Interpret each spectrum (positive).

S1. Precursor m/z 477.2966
477.2962 45 precursor
341.3050 57 C21H41O3+
193.0259 18 C8H10KO3+
155.0102 100 C5H8KO3+
136.9995 90 C5H6KO2+
98.9840 46 C2H4KO2+
95.0855 25 C7H11+
81.0700 17 C6H9+
71.0857 28 C5H11+
57.0703 36 C4H9+
-> The ion is C26H46KO5+. Another ion of the same compound would help confirm this. Confidence 0.90. Eluted at 424 s.

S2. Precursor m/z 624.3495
440.3440 12
439.3412 100 C26H47O5+
173.0803 9 C8H13O4+
99.0440 37 C5H7O2+
97.1013 8 C7H13+
95.0855 14 C7H11+
85.1014 12 C6H13+
71.0858 15 C5H11+
71.0494 52 C4H7O+
57.0704 17 C4H9+
-> The ion is C29H55NO11P+. Confidence 0.98. Eluted at 426 s.

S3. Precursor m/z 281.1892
281.1893 100 precursor
263.1781 5
225.1270 13 C16H17O+
211.1110 26 C15H15O+
197.1313 5 C15H17+
197.0954 6 C14H13O+
183.1148 5
183.0803 5 C13H11O+
157.1014 5 C12H13+
82.9450 5
-> The ion is C20H25O+. Confidence 0.97. Eluted at 271 s.

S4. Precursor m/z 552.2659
318.1653 58 C13H24N3O6+
300.1555 8 C13H22N3O5+
282.1451 11 C13H20N3O4+
274.7451 6
221.1134 10 C8H17N2O5+
207.1133 8 C11H15N2O2+
199.1082 39 C9H15N2O3+
185.0917 7 C8H13N2O3+
171.1127 25 C8H15N2O2+
70.0654 100 C4H8N+
-> Ion C25H38N5O9+, likely [M+H]+ of C25H37N5O9; structure open. Class: Polypeptides. Confidence 0.98. Eluted at 138 s.
Possible structures for C25H37N5O9 [M+H]+ (probability): CC(O)C(NC(=O)C(NC(=O)C1CCCN1C(=O)C(Cc1ccccc1)NC(=O)C(N)CO)C(C)O)C(=O)O (in silico) 20%; not listed 80%

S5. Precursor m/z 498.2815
314.2765 10
313.2728 100 C19H37O3+
95.0853 12 C7H11+
88.0392 4 C3H6NO2+
85.1014 8 C6H13+
83.0855 4 C6H11+
81.0700 8 C6H9+
71.0858 15 C5H11+
69.0701 5 C5H9+
57.0704 16 C4H9+
-> The ion is C22H45NO9P+. Confidence 1.00. Eluted at 359 s.

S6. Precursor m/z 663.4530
607.3907 16 C38H56O4P+
552.3315 6
551.3281 41 C34H48O4P+
496.2696 11
495.2654 100 C30H40O4P+
440.2068 9
439.2028 66 C26H32O4P+
383.1405 46 C22H24O4P+
327.0777 27 C18H16O4P+
57.0703 29 C4H9+
-> The ion is C42H64O4P+. Class: Organic phosphoric acids and derivatives. Confidence 0.95. Eluted at 636 s.

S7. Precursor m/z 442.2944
285.1470 26
247.1690 10 C16H23O2+
229.0854 11 C14H13O3+
191.1060 23 C12H15O2+
183.8647 5
163.1116 34 C11H15O+
107.0490 100 C7H7O+
103.9649 7
57.0702 6 C4H9+
53.9843 4
-> Ion C27H40NO4+, likely [M+NH4]+ of C27H36O4; structure open. Confidence 0.96. Eluted at 491 s.

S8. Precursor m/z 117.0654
117.0656 66 precursor
100.0754 15
85.0396 100 C3H5N2O+
76.9329 6
76.0394 39 C2H6NO2+
75.0554 24 C2H7N2O+
74.0966 63
59.0733 29
58.0655 19 C3H8N+
56.0499 97 C3H6N+
-> The ion is C4H9N2O2+. Confidence 1.00. Eluted at 703 s.

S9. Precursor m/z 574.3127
390.3089 13
389.3045 100 C25H41O3+
211.0960 21 C11H15O4+
137.0599 10 C8H9O2+
121.1009 11 C9H13+
95.0856 20 C7H11+
93.0698 19 C7H9+
81.0700 20 C6H9+
79.0544 17 C6H7+
67.0545 19 C5H7+
-> The ion is C28H49NO9P+. Class: Glycerophospholipids. Confidence 0.99. Eluted at 377 s.

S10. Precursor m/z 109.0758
109.0759 100 precursor
93.0445 1 C5H5N2+
87.0040 1
83.0604 1 C4H7N2+
82.0651 1 C5H8N+
69.0450 2 C3H5N2+
68.0497 4 C4H6N+
-> The ion is C6H9N2+. Confidence 1.00. Eluted at 702 s.

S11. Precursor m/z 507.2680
507.2686 62 precursor
415.2213 12 C19H37NaO6P+
313.2727 63 C19H37O3+
269.0394 8 C6H15NaO8P+
195.0026 100 C3H9NaO6P+
176.9921 55 C3H7NaO5P+
88.0393 8
85.1012 9 C6H13+
71.0857 12 C5H11+
57.0703 17 C4H9+
-> Lipid LPG 16:0 (C22H45O9P, [M+Na]+); chains and positions are not fixed. Confidence 0.92. Eluted at 380 s.

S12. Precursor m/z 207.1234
207.1255 35 precursor
190.0965 7 C10H12N3O+
166.0970 39 C8H12N3O+
165.1132 100 C8H13N4+
148.0867 41 C8H10N3+
133.9743 10
125.0706 7 C6H9N2O+
124.0867 27 C6H10N3+
115.9638 45
83.0604 21 C4H7N2+
-> The ion is C10H15N4O+. Confidence 0.95. Eluted at 702 s.

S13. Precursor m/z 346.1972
233.1136 22 C9H17N2O5+
229.1192 21
201.1232 19 C9H17N2O3+
187.1080 9 C8H15N2O3+
183.1127 10 C9H15N2O2+
118.0861 6 C5H12NO2+
110.0712 8 C5H8N3+
86.0964 100 C5H12N+
84.0808 6 C5H10N+
72.0810 19 C4H10N+
-> Ion C15H28N3O6+, likely [M+H]+ of C15H27N3O6; structure open. Confidence 0.97. Eluted at 137 s.
Possible structures for C15H27N3O6 [M+H]+ (probability): Ile-Asp-Val, CCC(C)C(N)C(=O)NC(CC(=O)O)C(=O)NC(C(=O)O)C(C)C 48%; Leu-Asp-Val, CC(C)CC(N)C(=O)NC(CC(=O)O)C(=O)NC(C(=O)O)C(C)C 17%; not listed 35%

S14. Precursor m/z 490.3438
470.9942 4
460.3082 5
459.3018 17 C28H44O3P+
404.2415 8
403.2384 47 C24H36O3P+
348.1790 15
347.1769 100 C20H28O3P+
291.1134 56 C16H20O3P+
235.0513 33 C12H12O3P+
57.0703 6 C4H9+
-> The ion is C29H49NO3P+. Another ion of the same compound would help confirm this. Confidence 0.90. Eluted at 548 s.

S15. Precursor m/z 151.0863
151.0865 100 precursor
134.0706 8
133.0757 5 C8H9N2+
124.0868 9
123.0916 13 C7H11N2+
110.0712 14
110.0598 8 C6H8NO+
109.0760 18 C6H9N2+
70.0289 5 C3H4NO+
68.0497 14 C4H6N+
-> The ion is C8H11N2O+. Confidence 0.97. Eluted at 702 s.

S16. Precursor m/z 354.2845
276.3346 2
175.1326 2
163.1330 3
103.0753 100 C5H11O2+
87.0442 10 C4H7O2+
59.0496 17 C3H7O+
-> Ion C17H40NO6+, likely [M+NH4]+ of C17H36O6; structure open. Confidence 0.94. Eluted at 344 s.
Possible structures for C17H36O6 [M+NH4]+ (probability): CCCCOCCOCCOCOCCOCCOCCCC 42%; not listed 58%

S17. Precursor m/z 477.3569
477.3623 27 precursor
410.8887 8
137.0598 100 C8H9O2+
109.0646 12 C7H9O+
95.0857 14 C7H11+
85.1012 11 C6H13+
81.0697 9 C6H9+
79.0543 43 C6H7+
71.0857 12 C5H11+
57.0702 16 C4H9+
-> Formula only (level 4): ion C29H49O5+; adduct uncertain. Eluted at 492 s.

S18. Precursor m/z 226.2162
226.2166 100 precursor
220.9062 29
220.8837 13
192.9109 17
184.2057 68 C12H26N+
111.1163 23 C8H15+
97.1011 29 C7H13+
83.0857 27 C6H11+
69.0701 29 C5H9+
60.0447 24 C2H6NO+
-> The ion is C14H28NO+. Confidence 1.00. Eluted at 710 s.

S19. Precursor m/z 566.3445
426.3274 5
425.3247 100 C25H45O5+
184.0734 49 C5H15NO4P+
95.0853 8 C7H11+
86.0965 5 C5H12N+
85.1010 6 C6H13+
85.0285 66 C4H5O2+
81.0699 15 C6H9+
71.0857 17 C5H11+
57.0704 22 C4H9+
-> The ion is C27H53NO9P+. Confidence 0.96. Eluted at 424 s.

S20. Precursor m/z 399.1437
298.0961 17 C11H16N5O3S+
264.0895 5 C10H18NO5S+
251.0957 5
250.0929 100 C10H12N5O3+
145.0315 4 C6H9O2S+
136.0615 83 C5H6N5+ protonated adenine
102.0548 43 C4H8NO2+
97.0283 58 C5H5O2+
74.0602 6 C3H8NO+
56.0499 8 C3H6N+
-> Level 2: S-adenosyl-L-methionine | C15H22N6O5S | [M+H]+ | C1(C[S+](C)CCC(N)C(=O)[O-])OC(n2cnc3c(N)ncnc32)C(O)C1O A positional isomer or stereoisomer could give the same spectrum. Eluted at 19 s.

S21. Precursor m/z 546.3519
487.2791 28 C23H45NaO7P+
457.5590 4
429.7405 4
389.1127 4
341.3054 6 C21H41O3+
306.1100 5
152.1067 7
146.9818 19 C2H5NaO4P+
104.1068 100 C5H14NO+
86.0965 13 C5H12N+
-> Lipid LPC 18:0 (C26H54NO7P, [M+Na]+), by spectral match. The spectrum gives chain length, not branching or attachment site. Eluted at 419 s.

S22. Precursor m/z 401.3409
401.3413 75 precursor
383.3303 81 C27H43O+
177.1275 78 C12H17O+
149.0959 12 C10H13O+
109.1009 21 C8H13+
97.0648 100 C6H9O+
95.0854 37 C7H11+
81.0701 19 C6H9+
71.0858 11 C5H11+
57.0703 11
-> [M+H]+ of C27H44O2. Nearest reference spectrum 7-alpha-hydroxy-4-cholesten-3-one, CC(C)CCCC(C)C1CCC2C3C(O)CC4=CC(=O)CCC4(C)C3CCC12C; the fit is partial, so an isomer is as likely. Could also be 7alpha-Hydroxy-4-cholesten-3-one (CC(C)CCCC(C)C1CCC2C3C(O)C=C4CC(=O)CCC4(C)C3CCC12C). Eluted at 519 s.

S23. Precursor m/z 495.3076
477.2976 10 C24H46O7P+
342.3078 13
341.3047 100 C21H41O3+
184.0732 11 C9H12O4+•
155.0103 63 C3H8O5P+
98.9840 19 H4O4P+
95.0855 16 C7H11+
85.1012 18 C6H13+
71.0858 24 C5H11+
57.0703 26 C4H9+
-> The ion is C24H48O8P+. Confidence 0.93. Eluted at 426 s.

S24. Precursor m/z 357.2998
265.2523 47 C18H33O+
247.2423 66 C18H31+
135.1163 87 C10H15+
121.1011 100 C9H13+
109.1008 46 C8H13+
107.0855 47 C8H11+
95.0856 55 C7H11+
83.0858 46 C6H11+
81.0700 59 C6H9+
69.0702 62 C5H9+
-> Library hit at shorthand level: MG 18:1 | C21H40O4 | [M+H]+. Eluted at 474 s.

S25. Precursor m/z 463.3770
463.3749 31 precursor
445.3652 39
347.3315 25 C24H43O+
319.3006 18
139.0751 100 C8H11O2+
127.0752 71 C7H11O2+
85.1012 24 C6H13+
71.0858 31 C5H11+
69.0701 20 C5H9+
57.0703 38 C4H9+
-> The ion is C29H51O4+. Confidence 0.98. Eluted at 551 s.
Possible structures for C29H50O4 [M+H]+ (probability): CC1=C(C)C(=O)C2(CCC(C)(O)CCCC(C)CCCC(C)CCCC(C)C)OC2(C)C1=O 13%; Alpha-Tocospiro A, CC(=O)C1(O)C(C)=C(C)C(=O)C12CCC(C)(CCCC(C)CCCC(C)CCCC(C)C)O2 13%; CC1=C(CCC(C)(O)CCCC(C)CCCC(C)CCCC(C)C)C(=O)C2(C)OC2(C)C1=O 10%; CC1=C2CCC(C)(CCCC(C)CCCC(C)CCCC(C)C)OC23OC3(C)C(C)(O)C1=O 8%; CC1=C(C)C(=O)C2(C)OC(C)(CCCC(C)CCCC(C)CCCC(C)C)CCC2(O)C1=O 7%; not listed 49%

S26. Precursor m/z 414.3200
414.3200 38 precursor
407.8011 2
170.2203 2
145.0487 3
119.0854 100 C9H11+
95.0853 3
85.0285 58 C4H5O2+
81.0699 2
80.9480 2
60.0811 9 C3H10N+
-> Level 3: CAR 16:1;O | C23H43NO5 | [M+H]+. Only the carbons, unsaturation and extra oxygens of the chain are known. Eluted at 338 s.

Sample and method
Sample origin: Mus musculus
Mass spectrometer: Q Exactive
Preparation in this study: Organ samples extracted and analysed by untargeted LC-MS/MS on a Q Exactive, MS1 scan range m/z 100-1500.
Sex: female
Material: lung
Dataset: ABX 3D Mouse Plates 22-28
